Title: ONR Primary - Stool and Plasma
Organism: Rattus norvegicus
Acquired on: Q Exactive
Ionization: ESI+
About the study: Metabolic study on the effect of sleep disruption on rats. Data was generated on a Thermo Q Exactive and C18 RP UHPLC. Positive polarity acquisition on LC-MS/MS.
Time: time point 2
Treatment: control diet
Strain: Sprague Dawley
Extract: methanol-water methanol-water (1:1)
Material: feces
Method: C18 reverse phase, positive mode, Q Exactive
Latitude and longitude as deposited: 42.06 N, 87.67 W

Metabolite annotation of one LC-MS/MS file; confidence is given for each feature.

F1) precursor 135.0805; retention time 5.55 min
65.0393 1
67.0549 1 C5H7+ (C4H4O lost)
79.0548 12 C6H7+ (C3H4O lost)
91.0547 11 C7H7+ (C2H4O lost)
93.0705 1 C7H9+ (C2H2O lost)
95.0494 1
105.0702 7 C8H9+ (CH2O lost)
107.0494 1 C7H7O+ (C2H4 lost)
107.0859 15 C8H11+ (CO lost)
108.0891 1
109.0651 5 C7H9O+ (C2H2 lost)
115.0546 1
119.0605 1
135.0805 100 precursor
Result: Ion formula C9H11O+; adduct and structure open.

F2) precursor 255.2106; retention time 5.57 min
81.0704 7 C6H9+ (C13H18 lost)
107.0859 7 C8H11+ (C11H16 lost)
109.1013 7 C8H13+ (C11H14 lost)
119.0856 8 C9H11+ (C10H16 lost)
131.0857 13 C10H11+ (C9H16 lost)
145.1012 16 C11H13+ (C8H14 lost)
157.1010 8 C12H13+ (C7H14 lost)
159.1167 12 C12H15+ (C7H12 lost)
171.1165 8 C13H15+ (C6H12 lost)
173.1325 18 C13H17+ (C6H10 lost)
185.1328 12 C14H17+ (C5H10 lost)
199.1482 16 C15H19+ (C4H8 lost)
213.1636 7 C16H21+ (C3H6 lost)
255.2108 100 precursor
Result: Ion formula C19H27+; adduct and structure open.

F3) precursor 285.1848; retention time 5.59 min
57.0707 11 C4H9+
69.0707 8 C5H9+
71.0861 13 C5H11+
81.0706 8 C6H9+
95.0859 15 C7H11+ (C12H14O2 lost)
119.0857 9 C9H11+ (C10H14O2 lost)
145.1012 15 C11H13+ (C8H12O2 lost)
159.1169 10 C12H15+ (C7H10O2 lost)
171.0802 15 C12H11O+ (C7H14O lost)
183.1168 47 C14H15+ (C5H10O2 lost)
197.1325 10 C15H17+ (C4H8O2 lost)
239.1793 100 C18H23+ (CH2O2 lost)
240.1821 8
285.1851 26 precursor
Result: Ion formula C19H25O2+; adduct and structure open.

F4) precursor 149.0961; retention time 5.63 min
67.9355 5
79.0549 6 C6H7+ (C4H6O lost)
81.0703 5 C6H9+ (C4H4O lost)
91.0548 4 C7H7+ (C3H6O lost)
93.0703 23 C7H9+ (C3H4O lost)
95.0497 4 C6H7O+ (C4H6 lost)
105.0701 7 C8H9+ (C2H4O lost)
107.0860 13 C8H11+ (C2H2O lost)
121.0286 11
121.1012 16 C9H13+ (CO lost)
126.9721 4
133.0560 3
133.0649 11 C9H9O+ (CH4 lost)
149.0961 100 precursor
Result: Ion formula C10H13O+; adduct and structure open.

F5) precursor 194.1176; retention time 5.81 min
55.9748 2
56.9655 17
58.0659 16 C3H8N+ (C8H8O2 lost)
81.0706 3 C6H9+ (C5H7NO2 lost)
95.0495 2
107.0498 2
133.1015 2
135.0441 53 C8H7O2+ (C3H9N lost)
136.0481 3
171.0335 6
189.0435 45
194.1176 100 precursor
Result: Ion formula C11H16NO2+; adduct and structure open.
Ranked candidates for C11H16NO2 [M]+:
0.17 (4-carboxyphenyl)methyl-trimethylazanium, C[N+](C)(C)Cc1ccc(C(=O)O)cc1
0.13 (3-carboxyphenyl)methyl-trimethylazanium, C[N+](C)(C)Cc1cccc(C(=O)O)c1
0.70 not listed

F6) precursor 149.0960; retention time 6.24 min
51.0330 2
56.0521 2
67.9355 4
79.0549 6 C6H7+ (C4H6O lost)
81.0705 8 C6H9+ (C4H4O lost)
91.0546 5 C7H7+ (C3H6O lost)
93.0703 26 C7H9+ (C3H4O lost)
105.0701 6 C8H9+ (C2H4O lost)
107.0859 14 C8H11+ (C2H2O lost)
121.0287 13
121.1013 19 C9H13+ (CO lost)
126.9719 4
149.0960 100 precursor
Result: Ion formula C10H13O+; adduct and structure open.

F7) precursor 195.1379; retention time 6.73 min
58.0659 7
81.0704 27 C6H9+ (C6H10O2 lost)
93.0703 24 C7H9+ (C5H10O2 lost)
95.0861 14 C7H11+ (C5H8O2 lost)
107.0857 18 C8H11+ (C4H8O2 lost)
113.9641 15
131.9745 14
133.1010 8 C10H13+ (C2H6O2 lost)
135.0442 22
135.1169 100 C10H15+ (C2H4O2 lost)
149.1329 14 C11H17+ (CH2O2 lost)
159.1171 12 C12H15+ (2 H2O lost)
177.1271 34 C12H17O+ (H2O lost)
195.1380 21 precursor
Result: C12H19O2+; most likely C12H18O2 as [M+H]+. No structure assigned. Class: Lactones.

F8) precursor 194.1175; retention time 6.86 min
58.0660 19 C3H8N+ (C8H8O2 lost)
95.0488 2 C6H7O+ (C5H9NO lost)
95.0861 4 C7H11+ (C4H5NO2 lost)
109.1015 2 C8H13+ (C3H3NO2 lost)
116.9683 3
121.1017 3 C9H13+ (C2H3NO2 lost)
135.0441 56 C8H7O2+ (C3H9N lost)
135.1169 3 C10H15+ (CHNO2 lost)
136.0474 2
194.1174 100 precursor
Result: Ion formula C11H16NO2+; adduct and structure open.
Ranked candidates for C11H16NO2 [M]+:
0.30 (4-carboxyphenyl)methyl-trimethylazanium, C[N+](C)(C)Cc1ccc(C(=O)O)cc1
0.70 not listed

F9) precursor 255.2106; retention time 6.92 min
55.0551 6 C4H7+
83.0860 10 C6H11+ (C13H16 lost)
97.1016 9 C7H13+ (C12H14 lost)
109.1014 8 C8H13+ (C11H14 lost)
131.0856 24 C10H11+ (C9H16 lost)
133.1013 9 C10H13+ (C9H14 lost)
143.0860 6 C11H11+ (C8H16 lost)
157.1013 9 C12H13+ (C7H14 lost)
159.1166 27 C12H15+ (C7H12 lost)
171.1171 9 C13H15+ (C6H12 lost)
173.1325 100 C13H17+ (C6H10 lost)
185.1324 31 C14H17+ (C5H10 lost)
199.1478 13 C15H19+ (C4H8 lost)
255.2105 33 precursor
Result: Ion formula C19H27+; adduct and structure open.
Ranked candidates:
0.33 18-Norabieta-8,11,13-trien-4-ol, CC(C)c1ccc2c(c1)CCC1C(C)(O)CCCC21C as [M+H-H2O]+
0.17 C=C1CCCC2(C)c3ccc(C(C)C)cc3CCC12 as [M+H]+
0.04 CC1=CCC2(C)c3ccc(C(C)C)cc3CCC2C1 as [M+H]+
0.46 not listed

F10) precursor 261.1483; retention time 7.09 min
99.0446 26 C5H7O2+ (C11H14O lost)
119.0855 34 C9H11+ (C7H10O3 lost)
133.1012 48 C10H13+ (C6H8O3 lost)
145.8250 29
147.0804 100 C10H11O+ (C6H10O2 lost)
147.0915 29
165.0378 27
165.0909 93 C10H13O2+ (C6H8O lost)
167.9176 26
181.0971 29
201.1279 29 C14H17O+ (C2H4O2 lost)
215.1450 46
243.1385 88 C16H19O2+ (H2O lost)
245.1296 29
Result: Ion formula C16H21O3+; adduct and structure open.

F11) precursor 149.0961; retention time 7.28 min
67.9355 11
79.0546 4 C6H7+ (C4H6O lost)
81.0707 2 C6H9+ (C4H4O lost)
91.0546 6 C7H7+ (C3H6O lost)
93.0705 15 C7H9+ (C3H4O lost)
105.0700 5 C8H9+ (C2H4O lost)
107.0604 3
107.0854 3 C8H11+ (C2H2O lost)
121.0286 12
121.1011 23 C9H13+ (CO lost)
126.9719 9
140.9512 6
144.9822 6
149.0961 100 precursor
Result: Ion formula C10H13O+; adduct and structure open.

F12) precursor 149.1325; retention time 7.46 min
67.9357 23
69.0704 10 C5H9+ (C6H8 lost)
79.0550 12 C6H7+ (C5H10 lost)
81.0704 16 C6H9+ (C5H8 lost)
91.0549 12 C7H7+ (C4H10 lost)
93.0703 100 C7H9+ (C4H8 lost)
105.0705 10 C8H9+ (C3H8 lost)
107.0857 55 C8H11+ (C3H6 lost)
121.0284 31
121.1015 31 C9H13+ (C2H4 lost)
126.9723 18
140.9513 12
144.9824 12
149.1328 41 precursor
Result: Ion formula C11H17+; adduct and structure open.

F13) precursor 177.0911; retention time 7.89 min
58.0661 3
119.0494 12 C8H7O+ (C3H6O lost)
121.0647 9 C8H9O+ (C3H4O lost)
121.1010 5 C9H13+ (C2O2 lost)
126.0115 4
128.9507 3
131.9737 4
135.9266 6
146.9612 6
149.0959 18 C10H13O+ (CO lost)
153.9371 16
159.0807 6 C11H11O+ (H2O lost)
173.2162 4
177.0910 100 precursor
Result: Ion formula C11H13O2+; adduct and structure open.
Ranked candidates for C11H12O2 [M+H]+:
0.21 Allyl phenylacetate, C=CCOC(=O)Cc1ccccc1
0.08 3-(4-methoxyphenyl)-2-methylprop-2-enal, COc1ccc(C=C(C)C=O)cc1
0.71 not listed

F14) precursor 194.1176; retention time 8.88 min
58.0659 22 C3H8N+ (C8H8O2 lost)
95.0495 3 C6H7O+ (C5H9NO lost)
108.8659 3
135.0441 50 C8H7O2+ (C3H9N lost)
136.0475 4
194.1175 100 precursor
Result: C11H16NO2+; most likely C11H15NO2 as [M+H]+. No structure assigned.
Ranked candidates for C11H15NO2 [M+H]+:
0.16 1,3-Benzodioxolylbutanamine, CCC(N)Cc1ccc2c(c1)OCO2
0.07 CNC(C)Cc1cccc(C(=O)O)c1 (in silico)
0.04 3-[[ethyl(methyl)amino]methyl]benzoic acid, CCN(C)Cc1cccc(C(=O)O)c1
0.73 not listed

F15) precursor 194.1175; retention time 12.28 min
58.0659 16 C3H8N+ (C8H8O2 lost)
84.9602 3
135.0440 60 C8H7O2+ (C3H9N lost)
140.0977 2
184.9289 3
188.9246 10
194.1174 100 precursor
Result: Ion formula C11H16NO2+; adduct and structure open.
Ranked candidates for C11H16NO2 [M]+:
0.40 (4-carboxyphenyl)methyl-trimethylazanium, C[N+](C)(C)Cc1ccc(C(=O)O)cc1
0.05 (3-carboxyphenyl)methyl-trimethylazanium, C[N+](C)(C)Cc1cccc(C(=O)O)c1
0.55 not listed
